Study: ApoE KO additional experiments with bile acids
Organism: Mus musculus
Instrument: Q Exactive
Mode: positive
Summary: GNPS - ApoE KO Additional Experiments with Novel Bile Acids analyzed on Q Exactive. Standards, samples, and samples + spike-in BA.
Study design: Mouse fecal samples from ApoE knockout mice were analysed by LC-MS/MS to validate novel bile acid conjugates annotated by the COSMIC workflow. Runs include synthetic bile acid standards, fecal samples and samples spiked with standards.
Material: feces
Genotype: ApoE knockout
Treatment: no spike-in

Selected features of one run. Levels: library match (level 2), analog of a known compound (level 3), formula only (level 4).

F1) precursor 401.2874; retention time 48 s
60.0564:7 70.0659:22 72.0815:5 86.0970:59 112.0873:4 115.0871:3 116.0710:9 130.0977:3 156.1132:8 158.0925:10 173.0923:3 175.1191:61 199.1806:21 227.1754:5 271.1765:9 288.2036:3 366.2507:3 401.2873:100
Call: [M+H]+ of C18H36N6O4: isoleucylleucylarginine, CCC(C)C(N)C(=O)NC(CC(C)C)C(=O)NC(CCCN=C(N)N)C(=O)O, or an isomer much like it.
Assigned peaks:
  70.0659 C4H8N+
  72.0815 C4H10N+
  86.0970 C5H12N+
  112.0873 C5H10N3+
  115.0871 C5H11N2O+
  116.0710 C5H10NO2+
  130.0977 C5H12N3O+
  156.1132 C7H14N3O+
  158.0925 C6H12N3O2+
  173.0923 C7H13N2O3+
  175.1191 C6H15N4O2+
  199.1806 C11H23N2O+
  227.1754 C12H23N2O2+
  271.1765 C12H23N4O3+
  288.2036 C12H26N5O3+
  366.2507 C18H32N5O3+
  401.2873 precursor
Candidates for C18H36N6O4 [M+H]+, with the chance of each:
  leucylleucylarginine, CC(C)CC(N)C(=O)NC(CC(C)C)C(=O)NC(CCCN=C(N)N)C(=O)O: 0.30
  isoleucylleucylarginine, CCC(C)C(N)C(=O)NC(CC(C)C)C(=O)NC(CCCN=C(N)N)C(=O)O: 0.04
  leucylisoleucylarginine, CCC(C)C(NC(=O)C(N)CC(C)C)C(=O)NC(CCCN=C(N)N)C(=O)O: 0.03
  something else: 0.63

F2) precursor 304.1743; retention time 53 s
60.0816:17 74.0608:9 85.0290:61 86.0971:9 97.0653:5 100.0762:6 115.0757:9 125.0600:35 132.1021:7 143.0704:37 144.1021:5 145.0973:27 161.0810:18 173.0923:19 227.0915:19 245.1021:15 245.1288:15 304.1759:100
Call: Fragments are those of a acylcarnitine. Mass fits CAR 7:1;O2, C14H25NO6, as [M+H]+.
Assigned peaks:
  60.0816 C3H10N+
  74.0608 C3H8NO+
  85.0290 C4H5O2+
  86.0971 C5H12N+
  97.0653 C6H9O+
  100.0762 C5H10NO+
  115.0757 C6H11O2+
  125.0600 C7H9O2+
  132.1021 C6H14NO2+
  143.0704 C7H11O3+
  144.1021 C7H14NO2+
  161.0810 C7H13O4+
  227.0915 C11H15O5+
  245.1021 C11H17O6+
  304.1759 precursor

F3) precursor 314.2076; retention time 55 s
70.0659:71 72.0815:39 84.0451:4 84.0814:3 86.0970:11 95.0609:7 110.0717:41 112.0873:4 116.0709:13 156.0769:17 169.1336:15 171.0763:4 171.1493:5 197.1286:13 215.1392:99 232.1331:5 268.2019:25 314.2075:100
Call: Likely formula C15H27N3O4 ([M+H]+, ion C15H28N3O4+).
Assigned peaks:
  70.0659 C4H8N+
  72.0815 C4H10N+
  84.0451 C4H6NO+
  86.0970 C5H12N+
  95.0609 C5H7N2+
  110.0717 C5H8N3+
  112.0873 C5H10N3+
  116.0709 C5H10NO2+
  156.0769 C6H10N3O2+
  169.1336 C9H17N2O+
  171.1493 C9H19N2O+
  197.1286 C10H17N2O2+
  215.1392 C10H19N2O3+
  232.1331 C14H18NO2+
  268.2019 C14H26N3O2+
  314.2075 precursor
Candidates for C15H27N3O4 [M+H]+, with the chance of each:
  Val-Pro-Val, CC(C)C(N)C(=O)N1CCCC1C(=O)NC(C(=O)O)C(C)C: 0.22
  Pro-Val-Val, CC(C)C(NC(=O)C(NC(=O)C1CCCN1)C(C)C)C(=O)O: 0.08
  Val-Val-Pro, CC(C)C(N)C(=O)NC(C(=O)N1CCCC1C(=O)O)C(C)C: 0.06
  something else: 0.64

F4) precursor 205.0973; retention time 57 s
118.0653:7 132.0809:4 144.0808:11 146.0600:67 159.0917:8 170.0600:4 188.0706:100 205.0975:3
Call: Putatively Tryptophan (C11H12N2O2, [M+H]+): [nH]1cc(CC(N)C(=O)O)c2ccccc12 The spectrum does not separate it from O=C(O)CNCc1c[nH]c2ccccc12.
Assigned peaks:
  118.0653 C8H8N+
  132.0809 C9H10N+
  144.0808 C10H10N+
  146.0600 C9H8NO+
  159.0917 C10H11N2+
  170.0600 C11H8NO+
  188.0706 C11H10NO2+
  205.0975 precursor

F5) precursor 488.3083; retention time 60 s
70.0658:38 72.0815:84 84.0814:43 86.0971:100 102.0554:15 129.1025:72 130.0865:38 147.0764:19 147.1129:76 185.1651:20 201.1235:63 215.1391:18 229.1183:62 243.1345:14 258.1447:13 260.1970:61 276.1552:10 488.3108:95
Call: Likely formula C22H41N5O7 ([M+H]+, ion C22H42N5O7+).
Assigned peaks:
  70.0658 C4H8N+
  72.0815 C4H10N+
  84.0814 C5H10N+
  86.0971 C5H12N+
  102.0554 C4H8NO2+
  129.1025 C6H13N2O+
  130.0865 C6H12NO2+
  147.0764 C5H11N2O3+
  147.1129 C6H15N2O2+
  185.1651 C10H21N2O+
  201.1235 C9H17N2O3+
  215.1391 C10H19N2O3+
  229.1183 C10H17N2O4+
  243.1345 C11H19N2O4+
  258.1447 C11H20N3O4+
  260.1970 C12H26N3O3+
  276.1552 C11H22N3O5+
  488.3108 precursor

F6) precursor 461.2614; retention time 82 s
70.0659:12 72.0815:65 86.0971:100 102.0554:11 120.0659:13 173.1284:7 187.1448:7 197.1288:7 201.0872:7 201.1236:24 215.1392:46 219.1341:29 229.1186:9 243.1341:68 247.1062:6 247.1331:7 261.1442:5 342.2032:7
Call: Likely formula C20H36N4O8 ([M+H]+, ion C20H37N4O8+).
Assigned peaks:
  70.0659 C4H8N+
  72.0815 C4H10N+
  86.0971 C5H12N+
  102.0554 C4H8NO2+
  120.0659 C4H10NO3+
  173.1284 C8H17N2O2+
  187.1448 C9H19N2O2+
  197.1288 C10H17N2O2+
  201.0872 C8H13N2O4+
  201.1236 C9H17N2O3+
  215.1392 C10H19N2O3+
  219.1341 C9H19N2O4+
  229.1186 C10H17N2O4+
  243.1341 C11H19N2O4+
  247.1331 C15H19O3+
  261.1442 C11H21N2O5+
  342.2032 C16H28N3O5+

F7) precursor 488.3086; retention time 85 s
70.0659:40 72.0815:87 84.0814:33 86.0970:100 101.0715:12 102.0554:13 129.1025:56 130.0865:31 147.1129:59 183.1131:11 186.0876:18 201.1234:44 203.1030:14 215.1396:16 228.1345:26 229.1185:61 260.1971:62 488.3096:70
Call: Likely formula C22H41N5O7 ([M+H]+, ion C22H42N5O7+).
Assigned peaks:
  70.0659 C4H8N+
  72.0815 C4H10N+
  84.0814 C5H10N+
  86.0970 C5H12N+
  101.0715 C4H9N2O+
  102.0554 C4H8NO2+
  129.1025 C6H13N2O+
  130.0865 C6H12NO2+
  147.1129 C6H15N2O2+
  183.1131 C9H15N2O2+
  186.0876 C7H12N3O3+
  201.1234 C9H17N2O3+
  203.1030 C8H15N2O4+
  215.1396 C10H19N2O3+
  228.1345 C10H18N3O3+
  229.1185 C10H17N2O4+
  260.1971 C12H26N3O3+
  488.3096 precursor

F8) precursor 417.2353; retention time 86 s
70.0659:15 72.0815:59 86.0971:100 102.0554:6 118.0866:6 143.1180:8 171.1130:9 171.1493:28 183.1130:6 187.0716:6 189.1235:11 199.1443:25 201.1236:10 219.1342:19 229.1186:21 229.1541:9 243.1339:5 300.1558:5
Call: Likely formula C18H32N4O7 ([M+H]+, ion C18H33N4O7+).
Assigned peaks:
  70.0659 C4H8N+
  72.0815 C4H10N+
  86.0971 C5H12N+
  102.0554 C4H8NO2+
  118.0866 C5H12NO2+
  143.1180 C7H15N2O+
  171.1130 C8H15N2O2+
  171.1493 C9H19N2O+
  183.1130 C9H15N2O2+
  187.0716 C7H11N2O4+
  189.1235 C8H17N2O3+
  199.1443 C10H19N2O2+
  201.1236 C9H17N2O3+
  219.1342 C9H19N2O4+
  229.1186 C10H17N2O4+
  229.1541 C11H21N2O3+
  243.1339 C11H19N2O4+
  300.1558 C13H22N3O5+

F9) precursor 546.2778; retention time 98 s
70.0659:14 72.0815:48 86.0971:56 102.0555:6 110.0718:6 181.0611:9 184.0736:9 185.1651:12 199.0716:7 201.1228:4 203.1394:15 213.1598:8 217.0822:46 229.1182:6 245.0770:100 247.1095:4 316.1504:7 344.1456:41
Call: Likely formula C23H39N5O10 ([M+H]+, ion C23H40N5O10+). Class: Carboxylic acids and derivatives.
Assigned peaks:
  70.0659 C4H8N+
  72.0815 C4H10N+
  86.0971 C5H12N+
  102.0555 C4H8NO2+
  110.0718 C5H8N3+
  181.0611 C8H9N2O3+
  185.1651 C10H21N2O+
  199.0716 C8H11N2O4+
  201.1228 C9H17N2O3+
  203.1394 C9H19N2O3+
  213.1598 C11H21N2O2+
  217.0822 C8H13N2O5+
  229.1182 C10H17N2O4+
  245.0770 C9H13N2O6+
  316.1504 C13H22N3O6+
  344.1456 C14H22N3O7+

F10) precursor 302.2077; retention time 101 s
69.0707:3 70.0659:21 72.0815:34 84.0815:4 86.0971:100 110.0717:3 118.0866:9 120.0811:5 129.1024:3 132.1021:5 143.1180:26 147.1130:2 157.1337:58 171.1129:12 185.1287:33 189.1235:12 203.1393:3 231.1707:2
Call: Likely formula C14H27N3O4 ([M+H]+, ion C14H28N3O4+).
Assigned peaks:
  70.0659 C4H8N+
  72.0815 C4H10N+
  86.0971 C5H12N+
  118.0866 C5H12NO2+
  120.0811 C8H10N+
  132.1021 C6H14NO2+
  143.1180 C7H15N2O+
  157.1337 C8H17N2O+
  171.1129 C8H15N2O2+
  185.1287 C9H17N2O2+
  189.1235 C8H17N2O3+

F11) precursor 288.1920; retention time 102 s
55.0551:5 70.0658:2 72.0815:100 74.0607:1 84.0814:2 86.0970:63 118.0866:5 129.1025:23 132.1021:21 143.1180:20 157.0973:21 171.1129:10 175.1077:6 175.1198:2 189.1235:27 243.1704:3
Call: Likely formula C13H25N3O4 ([M+H]+, ion C13H26N3O4+).
Assigned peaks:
  55.0551 C4H7+
  72.0815 C4H10N+
  86.0970 C5H12N+
  118.0866 C5H12NO2+
  129.1025 C6H13N2O+
  132.1021 C6H14NO2+
  143.1180 C7H15N2O+
  157.0973 C7H13N2O2+
  171.1129 C8H15N2O2+
  175.1077 C7H15N2O3+
  189.1235 C8H17N2O3+
Candidates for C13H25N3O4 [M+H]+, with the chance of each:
  Val-Gly-Ile, CCC(C)C(NC(=O)CNC(=O)C(N)C(C)C)C(=O)O: 0.36
  Val-Gly-Leu, CC(C)CC(NC(=O)CNC(=O)C(N)C(C)C)C(=O)O: 0.09
  something else: 0.55

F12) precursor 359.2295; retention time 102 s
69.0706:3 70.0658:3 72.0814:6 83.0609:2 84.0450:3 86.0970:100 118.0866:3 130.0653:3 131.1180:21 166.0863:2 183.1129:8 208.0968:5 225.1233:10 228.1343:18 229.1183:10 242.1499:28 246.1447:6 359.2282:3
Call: Likely formula C16H30N4O5 ([M+H]+, ion C16H31N4O5+).
Assigned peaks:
  72.0814 C4H10N+
  86.0970 C5H12N+
  131.1180 C6H15N2O+
  183.1129 C9H15N2O2+
  225.1233 C11H17N2O3+
  228.1343 C10H18N3O3+
  229.1183 C10H17N2O4+
  242.1499 C11H20N3O3+
  246.1447 C10H20N3O4+
  359.2282 precursor
Candidates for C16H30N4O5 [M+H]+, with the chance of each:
  Ile-Gln-Val, CCC(C)C(N)C(=O)NC(CCC(N)=O)C(=O)NC(C(=O)O)C(C)C: 0.19
  Leu-Gln-Val, CC(C)CC(N)C(=O)NC(CCC(N)=O)C(=O)NC(C(=O)O)C(C)C: 0.11
  something else: 0.70

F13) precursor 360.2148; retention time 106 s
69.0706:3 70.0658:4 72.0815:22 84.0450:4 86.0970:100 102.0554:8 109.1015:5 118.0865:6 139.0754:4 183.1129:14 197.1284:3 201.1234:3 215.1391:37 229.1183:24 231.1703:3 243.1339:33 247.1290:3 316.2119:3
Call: Likely formula C16H29N3O6 ([M+H]+, ion C16H30N3O6+).
Assigned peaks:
  70.0658 C4H8N+
  72.0815 C4H10N+
  86.0970 C5H12N+
  102.0554 C4H8NO2+
  109.1015 C8H13+
  118.0865 C5H12NO2+
  183.1129 C9H15N2O2+
  215.1391 C10H19N2O3+
  229.1183 C10H17N2O4+
  243.1339 C11H19N2O4+
Candidates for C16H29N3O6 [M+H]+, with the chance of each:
  Ile-Glu-Val, CCC(C)C(N)C(=O)NC(CCC(=O)O)C(=O)NC(C(=O)O)C(C)C: 0.43
  Leu-Glu-Val, CC(C)CC(N)C(=O)NC(CCC(=O)O)C(=O)NC(C(=O)O)C(C)C: 0.09
  something else: 0.48

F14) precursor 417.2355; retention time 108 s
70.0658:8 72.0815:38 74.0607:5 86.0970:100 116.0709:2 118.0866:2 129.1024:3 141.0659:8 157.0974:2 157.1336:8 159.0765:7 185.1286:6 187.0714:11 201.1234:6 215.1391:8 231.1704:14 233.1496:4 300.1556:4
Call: Likely formula C18H32N4O7 ([M+H]+, ion C18H33N4O7+).
Assigned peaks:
  70.0658 C4H8N+
  72.0815 C4H10N+
  74.0607 C3H8NO+
  86.0970 C5H12N+
  141.0659 C6H9N2O2+
  157.1336 C8H17N2O+
  159.0765 C6H11N2O3+
  185.1286 C9H17N2O2+
  187.0714 C7H11N2O4+
  201.1234 C9H17N2O3+
  215.1391 C10H19N2O3+
  231.1704 C11H23N2O3+
  233.1496 C10H21N2O4+
  300.1556 C13H22N3O5+

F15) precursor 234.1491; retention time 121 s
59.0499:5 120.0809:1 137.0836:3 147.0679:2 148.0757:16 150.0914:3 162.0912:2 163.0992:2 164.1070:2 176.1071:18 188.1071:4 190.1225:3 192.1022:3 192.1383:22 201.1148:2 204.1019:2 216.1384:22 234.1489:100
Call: Ion formula C14H20NO2+; adduct and structure open.
Assigned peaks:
  59.0499 C3H7O+
  120.0809 C8H10N+
  137.0836 C8H11NO+•
  148.0757 C9H10NO+
  150.0914 C9H12NO+
  162.0912 C10H12NO+
  164.1070 C10H14NO+
  176.1071 C11H14NO+
  188.1071 C12H14NO+
  190.1225 C12H16NO+
  192.1022 C11H14NO2+
  192.1383 C12H18NO+
  201.1148 C13H15NO+•
  204.1019 C12H14NO2+
  216.1384 C14H18NO+
  234.1489 precursor

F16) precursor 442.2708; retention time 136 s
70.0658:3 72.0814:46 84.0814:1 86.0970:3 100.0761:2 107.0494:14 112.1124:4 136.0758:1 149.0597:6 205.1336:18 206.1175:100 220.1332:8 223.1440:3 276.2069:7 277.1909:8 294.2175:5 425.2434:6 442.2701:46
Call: Likely formula C25H35N3O4 ([M+H]+, ion C25H36N3O4+). Class: Phenols.
Assigned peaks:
  72.0814 C4H10N+
  107.0494 C7H7O+
  149.0597 C9H9O2+
  205.1336 C12H17N2O+
  206.1175 C12H16NO2+
  220.1332 C13H18NO2+
  276.2069 C16H26N3O+
  277.1909 C16H25N2O2+
  294.2175 C16H28N3O2+
  425.2434 C25H33N2O4+
  442.2701 precursor
Candidates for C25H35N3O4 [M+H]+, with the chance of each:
  NCCCCN(CCCNC(=O)CCc1ccc(O)cc1)C(=O)CCc1ccc(O)cc1 (in silico): 0.17
  O=C(CCc1ccc(O)cc1)NCCCCNCCCNC(=O)CCc1ccc(O)cc1 (in silico): 0.03
  something else: 0.80

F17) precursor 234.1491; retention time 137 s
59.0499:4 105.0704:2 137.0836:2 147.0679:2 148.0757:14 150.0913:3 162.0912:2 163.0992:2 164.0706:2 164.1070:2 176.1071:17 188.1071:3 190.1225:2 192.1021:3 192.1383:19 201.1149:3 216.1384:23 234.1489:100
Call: Ion formula C14H20NO2+; adduct and structure open.
Assigned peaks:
  59.0499 C3H7O+
  105.0704 C8H9+
  137.0836 C8H11NO+•
  148.0757 C9H10NO+
  150.0913 C9H12NO+
  162.0912 C10H12NO+
  164.0706 C9H10NO2+
  164.1070 C10H14NO+
  176.1071 C11H14NO+
  188.1071 C12H14NO+
  190.1225 C12H16NO+
  192.1021 C11H14NO2+
  192.1383 C12H18NO+
  201.1149 C13H15NO+•
  216.1384 C14H18NO+
  234.1489 precursor

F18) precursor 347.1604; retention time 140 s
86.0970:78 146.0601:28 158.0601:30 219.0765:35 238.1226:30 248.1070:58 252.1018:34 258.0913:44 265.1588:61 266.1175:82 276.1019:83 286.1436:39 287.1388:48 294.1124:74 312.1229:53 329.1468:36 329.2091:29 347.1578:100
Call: Unassigned.

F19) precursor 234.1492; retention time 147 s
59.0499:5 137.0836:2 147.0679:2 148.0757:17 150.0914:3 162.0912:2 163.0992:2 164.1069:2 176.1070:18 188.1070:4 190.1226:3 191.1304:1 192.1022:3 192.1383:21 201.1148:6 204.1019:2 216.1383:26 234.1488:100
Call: Ion formula C14H20NO2+; adduct and structure open.
Assigned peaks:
  59.0499 C3H7O+
  148.0757 C9H10NO+
  150.0914 C9H12NO+
  162.0912 C10H12NO+
  164.1069 C10H14NO+
  176.1070 C11H14NO+
  188.1070 C12H14NO+
  190.1226 C12H16NO+
  192.1022 C11H14NO2+
  192.1383 C12H18NO+
  201.1148 C13H15NO+•
  204.1019 C12H14NO2+
  216.1383 C14H18NO+
  234.1488 precursor

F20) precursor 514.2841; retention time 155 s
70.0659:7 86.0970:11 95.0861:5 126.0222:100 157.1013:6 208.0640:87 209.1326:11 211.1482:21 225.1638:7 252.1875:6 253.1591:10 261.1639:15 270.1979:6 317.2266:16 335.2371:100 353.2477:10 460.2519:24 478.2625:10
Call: Ion formula C26H44NO7S+; adduct and structure open.
Assigned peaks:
  70.0659 C4H8N+
  86.0970 C5H12N+
  95.0861 C7H11+
  126.0222 C2H8NO3S+
  157.1013 C12H13+
  208.0640 C7H14NO4S+
  209.1326 C16H17+
  211.1482 C16H19+
  225.1638 C17H21+
  253.1591 C18H21O+
  261.1639 C20H21+
  317.2266 C24H29+
  335.2371 C24H31O+
  353.2477 C24H33O2+
  460.2519 C26H38NO4S+
  478.2625 C26H40NO5S+

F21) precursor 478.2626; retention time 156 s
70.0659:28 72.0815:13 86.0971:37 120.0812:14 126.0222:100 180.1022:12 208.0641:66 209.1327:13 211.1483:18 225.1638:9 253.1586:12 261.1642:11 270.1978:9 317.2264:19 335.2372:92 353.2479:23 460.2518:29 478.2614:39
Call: Ion formula C26H40NO5S+; adduct and structure open.
Assigned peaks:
  70.0659 C4H8N+
  72.0815 C4H10N+
  86.0971 C5H12N+
  120.0812 C8H10N+
  126.0222 C2H8NO3S+
  180.1022 C10H14NO2+
  208.0641 C7H14NO4S+
  209.1327 C16H17+
  211.1483 C16H19+
  225.1638 C17H21+
  253.1586 C18H21O+
  261.1642 C20H21+
  317.2264 C24H29+
  335.2372 C24H31O+
  353.2479 C24H33O2+
  460.2518 C26H38NO4S+
  478.2614 precursor

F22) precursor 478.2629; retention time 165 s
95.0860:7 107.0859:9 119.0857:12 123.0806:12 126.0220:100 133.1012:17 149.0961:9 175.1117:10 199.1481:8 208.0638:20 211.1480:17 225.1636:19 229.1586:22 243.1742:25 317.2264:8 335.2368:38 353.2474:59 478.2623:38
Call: Ion formula C26H40NO5S+; adduct and structure open.
Assigned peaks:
  95.0860 C7H11+
  107.0859 C8H11+
  119.0857 C9H11+
  123.0806 C8H11O+
  126.0220 C2H8NO3S+
  133.1012 C10H13+
  149.0961 C10H13O+
  175.1117 C12H15O+
  199.1481 C15H19+
  208.0638 C7H14NO4S+
  211.1480 C16H19+
  225.1636 C17H21+
  229.1586 C16H21O+
  243.1742 C17H23O+
  317.2264 C24H29+
  335.2368 C24H31O+
  353.2474 C24H33O2+
  478.2623 precursor

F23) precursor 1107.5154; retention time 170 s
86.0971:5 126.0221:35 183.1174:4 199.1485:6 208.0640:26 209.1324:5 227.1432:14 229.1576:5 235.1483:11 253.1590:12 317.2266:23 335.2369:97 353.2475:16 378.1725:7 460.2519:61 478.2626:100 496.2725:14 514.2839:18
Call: Unknown.

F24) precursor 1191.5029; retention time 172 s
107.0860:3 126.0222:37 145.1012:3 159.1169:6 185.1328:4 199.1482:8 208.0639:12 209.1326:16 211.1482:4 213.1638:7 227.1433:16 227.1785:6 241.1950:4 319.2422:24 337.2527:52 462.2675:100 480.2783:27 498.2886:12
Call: Unassigned.

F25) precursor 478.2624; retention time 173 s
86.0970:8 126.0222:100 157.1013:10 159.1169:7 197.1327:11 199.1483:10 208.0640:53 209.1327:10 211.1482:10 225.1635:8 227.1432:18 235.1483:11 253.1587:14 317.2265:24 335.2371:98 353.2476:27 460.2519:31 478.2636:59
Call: Ion formula C26H40NO5S+; adduct and structure open.
Assigned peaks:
  86.0970 C5H12N+
  126.0222 C2H8NO3S+
  157.1013 C12H13+
  159.1169 C12H15+
  197.1327 C15H17+
  199.1483 C15H19+
  208.0640 C7H14NO4S+
  209.1327 C16H17+
  211.1482 C16H19+
  225.1635 C17H21+
  227.1432 C16H19O+
  235.1483 C18H19+
  253.1587 C18H21O+
  317.2265 C24H29+
  335.2371 C24H31O+
  353.2476 C24H33O2+
  460.2519 C26H38NO4S+
  478.2636 precursor

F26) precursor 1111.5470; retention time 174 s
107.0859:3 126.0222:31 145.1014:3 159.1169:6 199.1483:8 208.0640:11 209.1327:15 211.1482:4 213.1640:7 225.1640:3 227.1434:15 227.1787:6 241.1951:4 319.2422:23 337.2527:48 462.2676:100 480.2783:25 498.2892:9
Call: Unassigned.

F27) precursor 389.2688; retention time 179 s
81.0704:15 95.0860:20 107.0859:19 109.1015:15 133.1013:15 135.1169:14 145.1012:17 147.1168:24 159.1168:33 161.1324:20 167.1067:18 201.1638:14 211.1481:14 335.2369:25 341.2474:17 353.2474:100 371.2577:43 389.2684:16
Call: Ion formula C24H37O4+; adduct and structure open.
Assigned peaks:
  81.0704 C6H9+
  95.0860 C7H11+
  107.0859 C8H11+
  109.1015 C8H13+
  133.1013 C10H13+
  135.1169 C10H15+
  145.1012 C11H13+
  147.1168 C11H15+
  159.1168 C12H15+
  161.1324 C12H17+
  167.1067 C10H15O2+
  201.1638 C15H21+
  211.1481 C16H19+
  335.2369 C24H31O+
  341.2474 C23H33O2+
  353.2474 C24H33O2+
  371.2577 C24H35O3+
  389.2684 precursor

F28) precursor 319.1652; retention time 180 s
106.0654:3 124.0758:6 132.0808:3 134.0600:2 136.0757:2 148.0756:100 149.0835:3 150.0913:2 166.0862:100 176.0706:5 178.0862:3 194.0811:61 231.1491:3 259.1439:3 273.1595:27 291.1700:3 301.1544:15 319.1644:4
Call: Ion formula C17H23N2O4+; adduct and structure open.
Assigned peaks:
  124.0758 C7H10NO+
  148.0756 C9H10NO+
  166.0862 C9H12NO2+
  176.0706 C10H10NO2+
  194.0811 C10H12NO3+
  273.1595 C16H21N2O2+
  301.1544 C17H21N2O3+
  319.1644 precursor

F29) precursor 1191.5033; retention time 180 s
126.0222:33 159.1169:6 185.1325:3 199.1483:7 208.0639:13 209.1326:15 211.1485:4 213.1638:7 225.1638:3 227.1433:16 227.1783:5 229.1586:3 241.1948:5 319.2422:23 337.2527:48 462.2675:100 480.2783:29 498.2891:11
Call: No confident match or formula.
